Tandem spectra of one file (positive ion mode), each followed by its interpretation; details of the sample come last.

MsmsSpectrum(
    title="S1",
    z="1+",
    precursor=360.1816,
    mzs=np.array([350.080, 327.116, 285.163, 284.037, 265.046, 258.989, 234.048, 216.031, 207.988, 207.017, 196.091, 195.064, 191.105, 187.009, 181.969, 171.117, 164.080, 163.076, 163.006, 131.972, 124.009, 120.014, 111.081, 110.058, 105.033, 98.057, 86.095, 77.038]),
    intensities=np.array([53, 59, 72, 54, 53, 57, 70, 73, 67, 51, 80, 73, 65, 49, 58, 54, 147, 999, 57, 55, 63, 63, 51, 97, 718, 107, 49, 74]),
    ann=["", "", "", "", "", "", "", "", "", "", "", "", "", "", "", "C13H15+", "", "C10H11O2+", "", "", "", "", "C7H11O+", "", "C7H5O+", "", "", ""]
)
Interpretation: Ion formula C20H26NO5+; adduct and structure open. Class: Benzene and substituted derivatives. (p = 0.98). Elutes at 0.7 min.

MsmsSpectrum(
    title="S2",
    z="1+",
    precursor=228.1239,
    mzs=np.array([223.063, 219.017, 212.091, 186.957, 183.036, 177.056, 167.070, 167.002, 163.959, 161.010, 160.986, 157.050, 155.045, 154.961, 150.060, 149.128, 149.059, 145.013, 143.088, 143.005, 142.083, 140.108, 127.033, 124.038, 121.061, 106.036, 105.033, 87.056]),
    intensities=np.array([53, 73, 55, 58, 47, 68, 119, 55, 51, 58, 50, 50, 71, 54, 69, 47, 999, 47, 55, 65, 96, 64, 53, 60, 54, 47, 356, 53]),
    ann=["", "", "", "", "", "", "C9H11O3+ loss of C2H7NO", "", "", "", "", "C7H9O4+ loss of C4H9N", "", "", "", "", "C9H9O2+ loss of C2H9NO2", "", "", "", "", "", "", "", "", "", "C7H5O+", ""]
)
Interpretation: Ion formula C11H18NO4+; adduct and structure open. (p = 0.90). Elutes at 0.9 min.
Chance of each structure for C11H14O4 [M+NH4]+: 2-(2-Hydroxyethoxy)ethyl benzoate, O=C(OCCOCCO)c1ccccc1 14% | something else 86%

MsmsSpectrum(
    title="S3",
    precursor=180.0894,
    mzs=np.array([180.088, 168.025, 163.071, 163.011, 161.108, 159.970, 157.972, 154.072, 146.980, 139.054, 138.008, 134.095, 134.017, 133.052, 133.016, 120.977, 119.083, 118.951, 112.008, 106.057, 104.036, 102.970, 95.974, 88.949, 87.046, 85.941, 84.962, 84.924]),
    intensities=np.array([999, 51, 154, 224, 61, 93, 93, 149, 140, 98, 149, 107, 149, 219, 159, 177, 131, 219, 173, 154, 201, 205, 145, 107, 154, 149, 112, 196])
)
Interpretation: No confident match or formula. Elutes at 1.0 min.

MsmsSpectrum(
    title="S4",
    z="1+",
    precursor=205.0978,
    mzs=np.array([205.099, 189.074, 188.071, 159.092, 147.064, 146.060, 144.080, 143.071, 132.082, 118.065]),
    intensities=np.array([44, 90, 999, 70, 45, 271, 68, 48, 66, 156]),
    ann=["C11H13N2O2+ (precursor)", "", "C11H10NO2+ loss of NH3", "C10H11N2+ loss of CH2O2", "", "C9H8NO+ loss of C2H5NO", "", "", "C9H10N+ loss of C2H3NO2", "C8H8N+ loss of C3H5NO2"]
)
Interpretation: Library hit: Tryptophan; C11H12N2O2; [M+H]+; NC(Cc1c[nH]c2ccccc12)C(=O)O. The isomer O=C(O)CNCc1c[nH]c2ccccc12 fits about as well. Elutes at 2.5 min.

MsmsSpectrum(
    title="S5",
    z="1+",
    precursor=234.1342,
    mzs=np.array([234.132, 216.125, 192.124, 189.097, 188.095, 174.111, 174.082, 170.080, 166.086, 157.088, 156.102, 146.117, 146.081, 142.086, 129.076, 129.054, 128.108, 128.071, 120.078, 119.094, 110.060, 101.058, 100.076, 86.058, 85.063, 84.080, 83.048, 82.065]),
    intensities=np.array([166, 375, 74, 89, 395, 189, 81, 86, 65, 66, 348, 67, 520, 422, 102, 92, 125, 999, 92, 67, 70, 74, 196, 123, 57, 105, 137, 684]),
    ann=["C10H20NO5+ (precursor)", "", "C8H18NO4+ loss of C2H2O", "", "", "", "", "", "C9H12NO2+ loss of CH8O3", "", "C8H14NO2+ loss of C2H6O3", "C7H16NO2+ loss of C3H4O3", "C6H12NO3+ loss of C4H8O2", "C7H12NO2+ loss of C3H8O3", "", "C6H9O3+", "C7H14NO+", "C6H10NO2+", "", "", "C6H8NO+", "", "C5H10NO+", "", "", "C5H10N+", "C5H7O+", "C5H8N+"]
)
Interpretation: Ion C10H20NO5+, likely [M+H]+ of C10H19NO5; structure open. (p = 0.98). Elutes at 2.5 min.

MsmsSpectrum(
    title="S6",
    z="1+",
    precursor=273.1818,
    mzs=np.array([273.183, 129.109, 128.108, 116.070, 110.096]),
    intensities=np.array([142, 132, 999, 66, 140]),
    ann=["C13H25N2O4+ (precursor)", "", "C7H14NO+", "C5H10NO2+", "C7H12N+"]
)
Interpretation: Ion C13H25N2O4+, likely [M+H]+ of C13H24N2O4; structure open. (p = 0.94). Elutes at 2.6 min.
Chance of each structure for C13H24N2O4 [M+H]+: CC1CN(CC(=O)NC(C(=O)O)C(C)C)CC(C)O1 15% | something else 85%

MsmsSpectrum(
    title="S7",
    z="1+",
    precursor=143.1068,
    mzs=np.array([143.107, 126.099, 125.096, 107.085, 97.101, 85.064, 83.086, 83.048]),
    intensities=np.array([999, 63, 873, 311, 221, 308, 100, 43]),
    ann=["C8H15O2+ (precursor)", "", "C8H13O+ loss of H2O", "C8H11+ loss of 2 H2O", "C7H13+ loss of CH2O2", "C5H9O+ loss of C3H6O", "C6H11+ loss of C2H4O2", "C5H7O+ loss of C3H8O"]
)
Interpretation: Ion C8H15O2+, likely [M+H]+ of C8H14O2; structure open. (p = 0.79). Elutes at 2.6 min.

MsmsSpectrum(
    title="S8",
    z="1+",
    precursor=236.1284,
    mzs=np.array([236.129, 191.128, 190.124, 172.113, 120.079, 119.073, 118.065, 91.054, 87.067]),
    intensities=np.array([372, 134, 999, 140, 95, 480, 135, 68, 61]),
    ann=["C13H18NO3+ (precursor)", "", "C12H16NO+ loss of CH2O2", "C12H14N+ loss of CH2O2 + H2O", "", "C8H9N+•", "C8H8N+", "C7H7+", ""]
)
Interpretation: Ion C13H18NO3+, likely [M+H]+ of C13H17NO3; structure open. Class: Carboxylic acids and derivatives. (p = 0.97). Elutes at 2.6 min.
Chance of each structure for C13H17NO3 [M+H]+: CC(=O)C(C)NC(Cc1ccccc1)C(=O)O (in silico) 19% | something else 81%

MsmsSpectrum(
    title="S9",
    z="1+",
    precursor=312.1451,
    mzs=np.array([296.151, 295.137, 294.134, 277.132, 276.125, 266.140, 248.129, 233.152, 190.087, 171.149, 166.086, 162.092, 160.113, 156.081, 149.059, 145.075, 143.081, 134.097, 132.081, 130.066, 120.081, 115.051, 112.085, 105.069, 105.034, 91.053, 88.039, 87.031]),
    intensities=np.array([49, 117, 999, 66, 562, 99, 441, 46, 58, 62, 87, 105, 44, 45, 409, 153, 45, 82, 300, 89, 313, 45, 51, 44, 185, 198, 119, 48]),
    ann=["", "", "C15H20NO5+ loss of H2O", "", "", "", "C14H18NO3+ loss of CH2O2 + H2O", "", "C11H12NO2+", "", "C9H12NO2+", "C10H12NO+", "", "C11H10N+", "C9H9O2+", "", "", "C9H12N+", "C9H10N+", "C9H8N+", "C8H10N+", "", "", "C8H9+", "C7H5O+", "C7H7+", "C3H6NO2+", ""]
)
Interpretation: Ion C15H22NO6+, likely [M+H]+ of C15H21NO6; structure open. (p = 0.96). Elutes at 2.6 min.
Chance of each structure for C15H21NO6 [M+H]+: CC1OC(O)(CNC(Cc2ccccc2)C(=O)O)C(O)C1O (in silico) 13% | something else 87%

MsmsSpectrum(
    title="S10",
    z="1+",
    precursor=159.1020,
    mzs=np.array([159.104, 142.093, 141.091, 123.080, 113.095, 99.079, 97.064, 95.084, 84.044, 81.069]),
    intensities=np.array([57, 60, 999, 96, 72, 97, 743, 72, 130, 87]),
    ann=["", "", "C8H13O2+ loss of H2O", "C8H11O+ loss of 2 H2O", "C7H13O+ loss of CH2O2", "", "C6H9O+ loss of C2H6O2", "", "", "C6H9+ loss of C2H6O3"]
)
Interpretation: Ion C8H15O3+, likely [M+H]+ of C8H14O3; structure open. (p = 0.97). Elutes at 2.6 min.
Chance of each structure for C8H14O3 [M+H]+: 7-keto-n-caprylic acid, CC(=O)CCCCCC(=O)O 10% | something else 90%

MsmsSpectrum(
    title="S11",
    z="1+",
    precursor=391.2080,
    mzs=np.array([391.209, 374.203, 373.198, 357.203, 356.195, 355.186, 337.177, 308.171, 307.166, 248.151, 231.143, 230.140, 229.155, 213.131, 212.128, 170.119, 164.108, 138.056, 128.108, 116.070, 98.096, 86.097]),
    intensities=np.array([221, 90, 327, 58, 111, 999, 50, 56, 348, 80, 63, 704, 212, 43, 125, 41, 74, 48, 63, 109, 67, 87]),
    ann=["C17H31N2O8+ (precursor)", "", "C17H29N2O7+ loss of H2O", "", "C17H28N2O6+•", "C17H27N2O6+ loss of 2 H2O", "C17H25N2O5+ loss of 3 H2O", "", "C16H23N2O4+ loss of CH8O4", "", "", "", "C11H21N2O3+", "", "C11H18NO3+", "", "C10H14NO+", "C7H8NO2+", "", "C5H10NO2+", "C6H12N+", "C5H12N+"]
)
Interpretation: Ion C17H31N2O8+, likely [M+H]+ of C17H30N2O8; structure open. Class: Carboxylic acids and derivatives. (p = 0.91). Elutes at 2.6 min.
Chance of each structure for C17H30N2O8 [M+H]+: CC(C)CC(NCC(=O)C(O)C(O)C(O)CO)C(=O)N1CCCC1C(=O)O (in silico) 17% | CCC(C)C(NCC(=O)C(O)C(O)C(O)CO)C(=O)N1CCCC1C(=O)O (in silico) 3% | something else 80%

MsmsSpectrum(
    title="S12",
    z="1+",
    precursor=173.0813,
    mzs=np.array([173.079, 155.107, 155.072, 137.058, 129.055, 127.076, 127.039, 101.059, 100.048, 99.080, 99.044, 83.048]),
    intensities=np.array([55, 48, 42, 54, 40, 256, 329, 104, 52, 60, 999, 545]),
    ann=["C8H13O4+ (precursor)", "", "", "", "C6H9O3+ loss of C2H4O", "C7H11O2+ loss of CH2O2", "C6H7O3+ loss of C2H6O", "C5H9O2+ loss of C3H4O2", "", "C6H11O+ loss of C2H2O3", "C5H7O2+ loss of C3H6O2", "C5H7O+ loss of C3H6O3"]
)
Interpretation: Ion C8H13O4+, likely [M+H]+ of C8H12O4; structure open. (p = 0.93). Elutes at 2.7 min.

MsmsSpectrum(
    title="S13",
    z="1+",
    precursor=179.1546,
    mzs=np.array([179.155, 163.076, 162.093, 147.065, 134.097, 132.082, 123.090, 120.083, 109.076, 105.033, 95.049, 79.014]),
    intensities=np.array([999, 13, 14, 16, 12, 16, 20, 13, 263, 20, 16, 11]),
    ann=["C11H19N2+ (precursor)", "", "", "", "C9H12N+ loss of C2H7N", "", "", "", "C6H9N2+ loss of C5H10", "", "", ""]
)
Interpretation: Ion C11H19N2+, likely [M+H]+ of C11H18N2; structure open. (p = 0.94). Elutes at 2.7 min.

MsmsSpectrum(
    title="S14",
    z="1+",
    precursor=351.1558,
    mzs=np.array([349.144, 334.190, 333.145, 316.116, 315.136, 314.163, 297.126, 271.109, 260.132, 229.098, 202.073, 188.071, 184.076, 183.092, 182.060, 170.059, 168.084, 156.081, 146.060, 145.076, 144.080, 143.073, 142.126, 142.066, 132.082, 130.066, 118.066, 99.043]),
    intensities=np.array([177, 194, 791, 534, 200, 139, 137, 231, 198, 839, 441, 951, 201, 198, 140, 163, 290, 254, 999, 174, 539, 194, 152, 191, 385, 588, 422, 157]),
    ann=["", "", "C17H21N2O5+ loss of H2O", "", "", "", "", "", "", "C13H13N2O2+", "", "C11H10NO2+", "C12H10NO+", "C12H11N2+", "C12H8NO+", "", "", "C11H10N+", "C9H8NO+", "C9H9N2+", "C10H10N+", "C10H9N+•", "", "C10H8N+", "C9H10N+", "C9H8N+", "C8H8N+", "C5H7O2+"]
)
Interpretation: Ion C17H23N2O6+, likely [M+H]+ of C17H22N2O6; structure open. (p = 0.96). Elutes at 2.7 min.

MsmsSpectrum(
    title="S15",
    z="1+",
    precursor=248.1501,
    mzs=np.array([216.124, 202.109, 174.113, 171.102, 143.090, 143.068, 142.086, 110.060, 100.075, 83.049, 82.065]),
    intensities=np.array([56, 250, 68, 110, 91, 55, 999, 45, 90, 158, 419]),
    ann=["C10H18NO4+ loss of CH4O", "C9H16NO4+ loss of C2H6O", "C8H16NO3+ loss of C3H6O2", "C9H15O3+ loss of C2H7NO2", "", "", "C7H12NO2+", "C6H8NO+", "C5H10NO+", "C5H7O+", "C5H8N+"]
)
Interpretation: Ion C11H22NO5+, likely [M+H]+ of C11H21NO5; structure open. Class: Carboxylic acids and derivatives. (p = 0.96). Elutes at 2.7 min.

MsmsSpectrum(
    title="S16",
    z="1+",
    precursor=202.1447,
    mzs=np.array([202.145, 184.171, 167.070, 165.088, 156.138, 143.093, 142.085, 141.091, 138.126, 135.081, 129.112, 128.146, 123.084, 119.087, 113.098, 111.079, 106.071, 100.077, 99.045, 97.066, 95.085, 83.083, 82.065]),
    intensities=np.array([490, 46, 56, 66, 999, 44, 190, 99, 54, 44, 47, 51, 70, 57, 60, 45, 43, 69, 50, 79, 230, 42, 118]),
    ann=["C10H20NO3+ (precursor)", "", "", "", "C9H18NO+ loss of CH2O2", "", "C7H12NO2+ loss of C3H8O", "C8H13O2+ loss of C2H7NO", "", "C9H11O+ loss of CH9NO2", "", "", "", "", "", "", "", "", "", "C6H9O+", "C7H11+", "", "C5H8N+"]
)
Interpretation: Ion formula C10H20NO3+; adduct and structure open. Class: Carboxylic acids and derivatives. (p = 0.98). Elutes at 2.7 min.

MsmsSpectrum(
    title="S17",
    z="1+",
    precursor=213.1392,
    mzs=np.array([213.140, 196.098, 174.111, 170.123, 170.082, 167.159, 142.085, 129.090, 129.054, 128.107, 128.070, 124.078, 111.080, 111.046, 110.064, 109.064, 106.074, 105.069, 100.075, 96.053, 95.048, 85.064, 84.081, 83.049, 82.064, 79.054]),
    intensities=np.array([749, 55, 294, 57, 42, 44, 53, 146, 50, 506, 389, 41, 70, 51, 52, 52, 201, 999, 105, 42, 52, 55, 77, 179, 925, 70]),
    ann=["C14H17N2+ (precursor)", "", "", "", "", "", "", "", "", "", "", "", "", "", "", "", "", "C8H9+", "", "", "", "", "C5H10N+", "", "C5H8N+", "C6H7+"]
)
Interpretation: Ion formula C14H17N2+; adduct and structure open. (p = 0.99). Elutes at 2.8 min.
Chance of each structure for C14H17N2 [M]+: 4-methyl-1-[(3-methylphenyl)methyl]pyridin-1-ium-2-amine, Cc1cccc(C[n+]2ccc(C)cc2N)c1 12% | 3-methyl-1-[(3-methylphenyl)methyl]pyridin-1-ium-2-amine, Cc1cccc(C[n+]2cccc(C)c2N)c1 11% | 5-methyl-1-[(3-methylphenyl)methyl]pyridin-1-ium-2-amine, Cc1cccc(C[n+]2cc(C)ccc2N)c1 7% | something else 70%

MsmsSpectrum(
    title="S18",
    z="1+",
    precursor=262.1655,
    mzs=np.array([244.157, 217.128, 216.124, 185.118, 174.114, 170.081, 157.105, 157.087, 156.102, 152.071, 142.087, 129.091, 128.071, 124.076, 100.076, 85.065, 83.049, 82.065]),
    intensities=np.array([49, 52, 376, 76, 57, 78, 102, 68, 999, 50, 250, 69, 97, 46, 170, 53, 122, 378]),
    ann=["", "", "", "", "", "", "", "", "C8H14NO2+", "", "C7H12NO2+", "C7H13O2+", "C6H10NO2+", "C7H10NO+", "C5H10NO+", "C5H9O+", "C5H7O+", "C5H8N+"]
)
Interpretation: Ion C12H24NO5+, likely [M+H]+ of C12H23NO5; structure open. Class: Carboxylic acids and derivatives. (p = 1.00). Elutes at 2.9 min.

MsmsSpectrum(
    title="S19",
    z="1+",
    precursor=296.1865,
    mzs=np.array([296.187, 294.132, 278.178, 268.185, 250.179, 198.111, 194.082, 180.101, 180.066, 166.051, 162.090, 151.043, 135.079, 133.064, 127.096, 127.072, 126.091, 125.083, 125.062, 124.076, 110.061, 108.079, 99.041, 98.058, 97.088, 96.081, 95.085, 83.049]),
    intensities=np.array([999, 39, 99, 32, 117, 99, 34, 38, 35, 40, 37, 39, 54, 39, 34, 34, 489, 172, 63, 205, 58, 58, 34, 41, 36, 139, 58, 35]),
    ann=["C16H26NO4+ (precursor)", "", "", "", "", "", "C10H12NO3+", "", "C9H10NO3+", "C8H8NO3+", "", "", "", "C9H9O+", "", "", "C7H12NO+", "", "", "C7H10NO+", "C6H8NO+", "", "", "", "", "C6H10N+", "C7H11+", "C5H7O+"]
)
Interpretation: Ion formula C16H26NO4+; adduct and structure open. (p = 0.99). Elutes at 2.9 min.

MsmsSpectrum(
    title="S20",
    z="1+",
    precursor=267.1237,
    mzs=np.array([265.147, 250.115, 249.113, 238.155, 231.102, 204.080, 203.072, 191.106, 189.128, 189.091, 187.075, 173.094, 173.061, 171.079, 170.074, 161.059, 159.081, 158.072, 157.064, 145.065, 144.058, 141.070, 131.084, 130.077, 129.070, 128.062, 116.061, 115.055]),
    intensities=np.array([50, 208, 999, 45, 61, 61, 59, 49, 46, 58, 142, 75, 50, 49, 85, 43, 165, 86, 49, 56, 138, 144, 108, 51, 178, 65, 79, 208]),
    ann=["", "", "C14H17O4+ loss of H2O", "", "C14H15O3+ loss of 2 H2O", "", "", "C12H15O2+ loss of C2H4O3", "C13H17O+ loss of CH2O4", "C12H13O2+ loss of C2H6O3", "C12H11O2+ loss of C2H8O3", "", "C11H9O2+ loss of C3H10O3", "", "", "", "C11H11O+", "", "C11H9O+", "C10H9O+", "C10H8O+•", "C11H9+", "", "", "C10H9+", "", "", "C9H7+"]
)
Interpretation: Ion C14H19O5+, likely [M+H]+ of C14H18O5; structure open. (p = 0.95). Elutes at 2.9 min.

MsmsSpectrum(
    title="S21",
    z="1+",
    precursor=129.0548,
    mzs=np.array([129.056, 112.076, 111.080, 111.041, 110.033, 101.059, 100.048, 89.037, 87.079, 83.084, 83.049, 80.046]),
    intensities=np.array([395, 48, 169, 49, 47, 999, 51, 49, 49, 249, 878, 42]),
    ann=["C6H9O3+ (precursor)", "", "", "", "", "C5H9O2+ loss of CO", "", "", "", "", "C5H7O+ loss of CH2O2", ""]
)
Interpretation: Ion formula C6H9O3+; adduct and structure open. (p = 1.00). Elutes at 2.9 min.

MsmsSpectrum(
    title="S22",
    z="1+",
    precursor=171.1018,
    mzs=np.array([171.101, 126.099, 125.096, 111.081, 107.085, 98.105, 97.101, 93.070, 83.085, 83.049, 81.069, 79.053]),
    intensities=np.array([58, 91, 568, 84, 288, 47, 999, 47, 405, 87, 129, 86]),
    ann=["C9H15O3+ (precursor)", "", "C8H13O+ loss of CH2O2", "C7H11O+ loss of C2H4O2", "C8H11+ loss of CH2O2 + H2O", "", "C7H13+ loss of C2H2O3", "C7H9+ loss of C2H6O3", "C6H11+ loss of C3H4O3", "C5H7O+ loss of C4H8O2", "C6H9+ loss of C3H6O3", ""]
)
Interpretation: Ion formula C9H15O3+; adduct and structure open. (p = 1.00). Elutes at 3.0 min.

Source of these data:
Organism: Homo sapiens
Instrument: maXis
Material: stool
Treatment: antibiotic use: <1 month
Extract: 90% ethanol
Clinical group: rotavirus vaccine responder
Cesarean delivery: No
Project: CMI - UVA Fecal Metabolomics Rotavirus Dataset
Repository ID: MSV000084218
